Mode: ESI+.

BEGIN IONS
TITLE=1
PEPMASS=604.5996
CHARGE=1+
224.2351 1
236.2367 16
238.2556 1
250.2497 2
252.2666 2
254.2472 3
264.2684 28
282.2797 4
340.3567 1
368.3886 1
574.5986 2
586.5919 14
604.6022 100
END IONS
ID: Composition C40H78NO2+; not identified further. Likely class: Sphingolipids. Estimated probability 0.99. Elutes at 507 s.
Fragment ions: 604.6022 precursor; 586.5919 C40H76NO+ (loss of H2O); 368.3886 C24H50NO+; 282.2797 C18H36NO+; 264.2684 C18H34N+; 254.2472 C16H32NO+; 236.2367 C16H30N+

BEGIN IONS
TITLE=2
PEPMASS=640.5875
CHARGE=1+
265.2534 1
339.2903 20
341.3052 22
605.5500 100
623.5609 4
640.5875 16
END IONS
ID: Fragments are those of a diacylglycerol. Mass fits DG 18:0_18:1, C39H74O5, as [M+NH4]+. Chain lengths come from the fragments; sn-positions and double-bond positions are open. Elutes at 507 s.
Fragment ions: 640.5875 precursor; 623.5609 C39H75O5+ (loss of NH3); 605.5500 C39H73O4+ (loss of H2O + NH3); 341.3052 C21H41O3+; 339.2903 C21H39O3+

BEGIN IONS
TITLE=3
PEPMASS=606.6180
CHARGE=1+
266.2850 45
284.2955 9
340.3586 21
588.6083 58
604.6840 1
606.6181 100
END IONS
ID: Composition C40H80NO2+; not identified further. Likely class: Sphingolipids. Estimated probability 1.00. Elutes at 509 s.
Fragment ions: 606.6181 precursor; 588.6083 C40H78NO+ (loss of H2O); 340.3586 C22H46NO+; 284.2955 C18H38NO+; 266.2850 C18H36N+

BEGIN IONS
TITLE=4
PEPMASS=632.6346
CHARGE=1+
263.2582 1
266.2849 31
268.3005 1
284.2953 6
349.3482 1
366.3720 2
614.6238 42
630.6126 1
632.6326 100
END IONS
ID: Composition C42H82NO2+; not identified further. Estimated probability 1.00. Elutes at 509 s.
Fragment ions: 632.6326 precursor; 614.6238 C42H80NO+ (loss of H2O); 366.3720 C24H48NO+; 284.2953 C18H38NO+; 266.2849 C18H36N+

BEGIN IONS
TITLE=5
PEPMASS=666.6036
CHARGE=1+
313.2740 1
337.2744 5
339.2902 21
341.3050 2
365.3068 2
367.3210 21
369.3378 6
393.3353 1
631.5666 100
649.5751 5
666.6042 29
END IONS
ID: DG 18:1_20:1, C41H76O5, [M+NH4]+; diacylglycerol by its class-specific fragments. Double-bond positions are not determined. Elutes at 509 s.
Fragment ions: 666.6042 precursor; 649.5751 C41H77O5+ (loss of NH3); 631.5666 C41H75O4+ (loss of H2O + NH3); 369.3378 C23H45O3+; 367.3210 C23H43O3+; 339.2902 C21H39O3+; 337.2744 C21H37O3+

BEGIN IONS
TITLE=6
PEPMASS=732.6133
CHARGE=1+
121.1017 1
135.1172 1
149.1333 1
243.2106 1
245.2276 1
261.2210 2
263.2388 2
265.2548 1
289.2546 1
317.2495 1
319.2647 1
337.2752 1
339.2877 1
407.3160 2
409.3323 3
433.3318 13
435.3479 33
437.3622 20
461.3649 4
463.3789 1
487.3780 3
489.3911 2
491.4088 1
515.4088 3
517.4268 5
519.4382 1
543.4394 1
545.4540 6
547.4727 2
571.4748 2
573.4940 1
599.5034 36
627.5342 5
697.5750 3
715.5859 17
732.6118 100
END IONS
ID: [M+NH4]+ of TG 42:4, C45H78O6 (rule-based lipid annotation). Elutes at 517 s.
Fragment ions: 732.6118 precursor; 715.5859 C45H79O6+ (loss of NH3); 697.5750 C45H77O5+ (loss of H2O + NH3); 627.5342 C41H71O4+ (loss of C4H11NO2); 599.5034 C39H67O4+ (loss of C6H15NO2); 571.4748 C37H63O4+ (loss of C8H19NO2); 547.4727 C35H63O4+ (loss of C10H19NO2); 545.4540 C35H61O4+ (loss of C10H21NO2); 519.4382 C33H59O4+; 517.4268 C33H57O4+; 515.4088 C33H55O4+; 489.3911 C31H53O4+; 487.3780 C31H51O4+; 461.3649 C29H49O4+; 437.3622 C27H49O4+; 435.3479 C27H47O4+; 433.3318 C27H45O4+; 409.3323 C25H45O4+; 407.3160 C25H43O4+; 263.2388 C18H31O+; 261.2210 C18H29O+

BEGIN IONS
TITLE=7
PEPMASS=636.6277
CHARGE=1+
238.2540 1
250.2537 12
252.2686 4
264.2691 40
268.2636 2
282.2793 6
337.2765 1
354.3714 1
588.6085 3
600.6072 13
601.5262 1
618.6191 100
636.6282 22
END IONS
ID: Cer 41:1;O2, C41H81NO3, [M+H]+; ceramide by its class-specific fragments. Sum composition; the individual chains are not resolved. Elutes at 519 s.
Fragment ions: 636.6282 precursor; 618.6191 C41H80NO2+ (loss of H2O); 600.6072 C41H78NO+ (loss of 2 H2O); 282.2793 C18H36NO+; 264.2691 C18H34N+; 250.2537 C17H32N+

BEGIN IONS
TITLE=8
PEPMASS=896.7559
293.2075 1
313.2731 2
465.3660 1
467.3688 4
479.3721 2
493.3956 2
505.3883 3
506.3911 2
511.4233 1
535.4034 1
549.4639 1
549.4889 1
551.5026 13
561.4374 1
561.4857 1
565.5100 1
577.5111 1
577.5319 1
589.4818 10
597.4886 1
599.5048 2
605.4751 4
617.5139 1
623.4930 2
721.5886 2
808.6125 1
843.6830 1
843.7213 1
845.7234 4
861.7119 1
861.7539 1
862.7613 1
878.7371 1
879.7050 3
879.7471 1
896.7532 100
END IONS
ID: No confident match or formula. Elutes at 521 s.

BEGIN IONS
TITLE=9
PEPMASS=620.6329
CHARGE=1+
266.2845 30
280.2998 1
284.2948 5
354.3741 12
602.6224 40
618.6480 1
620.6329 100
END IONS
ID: Composition C41H82NO2+; not identified further. Estimated probability 1.00. Elutes at 522 s.
Fragment ions: 620.6329 precursor; 602.6224 C41H80NO+ (loss of H2O); 354.3741 C23H48NO+; 284.2948 C18H38NO+; 266.2845 C18H36N+

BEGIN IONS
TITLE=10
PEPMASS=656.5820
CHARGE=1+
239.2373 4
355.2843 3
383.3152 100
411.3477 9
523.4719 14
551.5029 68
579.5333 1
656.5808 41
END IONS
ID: Level 3: TG 36:0 | C39H74O6 | [M+NH4]+. Only the total of carbons and double bonds is known. Elutes at 522 s.
Fragment ions: 656.5808 precursor; 551.5029 C35H67O4+ (loss of C4H11NO2); 523.4719 C33H63O4+ (loss of C6H15NO2); 411.3477 C25H47O4+; 383.3152 C23H43O4+; 239.2373 C16H31O+

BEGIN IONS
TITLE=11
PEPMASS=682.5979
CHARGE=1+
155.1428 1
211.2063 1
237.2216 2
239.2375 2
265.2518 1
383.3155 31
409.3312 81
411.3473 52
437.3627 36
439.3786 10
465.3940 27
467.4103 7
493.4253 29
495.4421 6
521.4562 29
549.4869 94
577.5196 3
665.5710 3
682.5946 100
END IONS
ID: Lipid: TG 38:1 (C41H76O6, [M+NH4]+). Elutes at 522 s.
Fragment ions: 682.5946 precursor; 549.4869 C35H65O4+ (loss of C6H15NO2); 521.4562 C33H61O4+ (loss of C8H19NO2); 495.4421 C31H59O4+ (loss of C10H21NO2); 493.4253 C31H57O4+ (loss of C10H23NO2); 467.4103 C29H55O4+; 465.3940 C29H53O4+; 439.3786 C27H51O4+; 437.3627 C27H49O4+; 411.3473 C25H47O4+; 409.3312 C25H45O4+; 383.3155 C23H43O4+

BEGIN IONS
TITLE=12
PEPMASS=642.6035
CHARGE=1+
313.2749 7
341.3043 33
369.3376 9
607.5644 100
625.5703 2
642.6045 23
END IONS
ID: diacylglycerol; DG 18:0_18:0; C39H76O5; [M+NH4]+. Branching and the place of the chain on the backbone are not determined. Elutes at 527 s.
Fragment ions: 642.6045 precursor; 607.5644 C39H75O4+ (loss of H2O + NH3); 369.3376 C23H45O3+; 341.3043 C21H41O3+; 313.2749 C19H37O3+

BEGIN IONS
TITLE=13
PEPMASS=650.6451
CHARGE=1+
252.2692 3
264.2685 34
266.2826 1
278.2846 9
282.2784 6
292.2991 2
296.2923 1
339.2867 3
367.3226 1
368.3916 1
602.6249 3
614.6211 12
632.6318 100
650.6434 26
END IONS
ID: [M+H]+ of Cer 18:1;O2/24:0, C42H83NO3 (rule-based lipid annotation). Double-bond positions are not determined. Elutes at 527 s.
Fragment ions: 650.6434 precursor; 632.6318 C42H82NO2+ (loss of H2O); 614.6211 C42H80NO+ (loss of 2 H2O); 282.2784 C18H36NO+; 278.2846 C19H36N+; 264.2685 C18H34N+

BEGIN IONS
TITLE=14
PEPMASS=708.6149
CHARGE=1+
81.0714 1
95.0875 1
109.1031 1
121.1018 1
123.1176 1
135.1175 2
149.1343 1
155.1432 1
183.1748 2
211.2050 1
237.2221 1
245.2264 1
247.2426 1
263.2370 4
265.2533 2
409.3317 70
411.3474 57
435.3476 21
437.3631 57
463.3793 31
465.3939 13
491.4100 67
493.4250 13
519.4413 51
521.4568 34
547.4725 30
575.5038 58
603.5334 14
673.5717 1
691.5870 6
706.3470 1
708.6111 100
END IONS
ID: [M+NH4]+ of TG 40:2, C43H78O6 (rule-based lipid annotation). Elutes at 527 s.
Fragment ions: 708.6111 precursor; 691.5870 C43H79O6+ (loss of NH3); 603.5334 C39H71O4+ (loss of C4H11NO2); 575.5038 C37H67O4+ (loss of C6H15NO2); 547.4725 C35H63O4+ (loss of C8H19NO2); 521.4568 C33H61O4+ (loss of C10H21NO2); 519.4413 C33H59O4+ (loss of C10H23NO2); 493.4250 C31H57O4+; 491.4100 C31H55O4+; 465.3939 C29H53O4+; 463.3793 C29H51O4+; 437.3631 C27H49O4+; 435.3476 C27H47O4+; 411.3474 C25H47O4+; 409.3317 C25H45O4+; 263.2370 C18H31O+

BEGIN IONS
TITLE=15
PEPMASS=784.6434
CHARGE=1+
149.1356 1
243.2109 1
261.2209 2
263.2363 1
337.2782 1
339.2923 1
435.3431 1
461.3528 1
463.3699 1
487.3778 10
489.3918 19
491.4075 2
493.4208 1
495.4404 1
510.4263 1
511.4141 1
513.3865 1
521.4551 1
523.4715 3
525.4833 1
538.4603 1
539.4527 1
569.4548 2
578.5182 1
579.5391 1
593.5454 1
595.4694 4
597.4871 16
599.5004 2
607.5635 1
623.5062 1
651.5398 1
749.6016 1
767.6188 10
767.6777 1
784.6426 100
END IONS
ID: triacylglycerol; TG 46:6; C49H82O6; [M+NH4]+. Elutes at 528 s.
Fragment ions: 784.6426 precursor; 767.6188 C49H83O6+ (loss of NH3); 651.5398 C43H71O4+ (loss of C6H15NO2); 623.5062 C41H67O4+ (loss of C8H19NO2); 607.5635 C39H75O4+ (loss of C10H11NO2); 599.5004 C39H67O4+ (loss of C10H19NO2); 597.4871 C39H65O4+ (loss of C10H21NO2); 595.4694 C39H63O4+ (loss of C10H23NO2); 569.4548 C37H61O4+; 523.4715 C33H63O4+; 521.4551 C33H61O4+; 511.4141 C34H55O3+; 495.4404 C31H59O4+; 491.4075 C31H55O4+; 489.3918 C31H53O4+; 487.3778 C31H51O4+; 263.2363 C18H31O+; 261.2209 C18H29O+

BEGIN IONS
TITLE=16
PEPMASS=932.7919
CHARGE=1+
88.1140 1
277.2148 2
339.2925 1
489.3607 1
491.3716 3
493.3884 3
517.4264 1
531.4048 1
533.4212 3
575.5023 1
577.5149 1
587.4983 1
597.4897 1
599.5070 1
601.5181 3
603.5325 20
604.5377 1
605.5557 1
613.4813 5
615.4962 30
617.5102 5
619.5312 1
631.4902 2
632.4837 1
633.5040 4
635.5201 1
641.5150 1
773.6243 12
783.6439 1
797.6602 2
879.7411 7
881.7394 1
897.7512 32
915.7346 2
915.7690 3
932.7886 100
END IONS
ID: [M+NH4]+ of C57H102O8. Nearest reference: TG 54:4;O2; the fit is partial. Only the total of carbons and double bonds is known. Elutes at 529 s.
Fragment ions: 932.7886 precursor; 897.7512 C57H101O7+ (loss of H2O + NH3); 879.7411 C57H99O6+ (loss of 2 H2O + NH3); 603.5325 C39H71O4+; 493.3884 C30H53O5+; 277.2148 C18H29O2+

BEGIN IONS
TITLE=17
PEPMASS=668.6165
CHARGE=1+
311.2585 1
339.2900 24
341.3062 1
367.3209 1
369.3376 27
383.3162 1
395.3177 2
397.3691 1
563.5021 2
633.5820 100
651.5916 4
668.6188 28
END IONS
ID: Head-group and chain ions give diacylglycerol: DG 18:1_20:0, C41H78O5, [M+NH4]+. Chain lengths come from the fragments; sn-positions and double-bond positions are open. Elutes at 532 s.
Fragment ions: 668.6188 precursor; 651.5916 C41H79O5+ (loss of NH3); 633.5820 C41H77O4+ (loss of H2O + NH3); 369.3376 C23H45O3+; 339.2900 C21H39O3+

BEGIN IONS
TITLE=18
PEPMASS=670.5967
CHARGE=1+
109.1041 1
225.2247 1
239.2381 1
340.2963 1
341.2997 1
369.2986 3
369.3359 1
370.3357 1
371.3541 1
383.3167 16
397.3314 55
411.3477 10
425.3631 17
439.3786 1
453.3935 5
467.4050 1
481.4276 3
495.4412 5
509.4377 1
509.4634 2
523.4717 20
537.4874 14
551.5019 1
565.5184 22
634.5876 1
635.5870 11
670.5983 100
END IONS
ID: Lipid: TG 37:0 (C40H76O6, [M+NH4]+). Elutes at 532 s.
Fragment ions: 670.5983 precursor; 565.5184 C36H69O4+ (loss of C4H11NO2); 537.4874 C34H65O4+ (loss of C6H15NO2); 523.4717 C33H63O4+ (loss of C7H17NO2); 495.4412 C31H59O4+ (loss of C9H21NO2); 481.4276 C30H57O4+ (loss of C10H23NO2); 453.3935 C28H53O4+; 425.3631 C26H49O4+; 411.3477 C25H47O4+; 397.3314 C24H45O4+; 383.3167 C23H43O4+; 369.2986 C22H41O4+

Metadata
Run type: pooled QC
Method: positive ion mode
Study: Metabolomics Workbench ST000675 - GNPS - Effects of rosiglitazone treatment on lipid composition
Tags: Metabolomics Workbench, ST000675, MS analysis
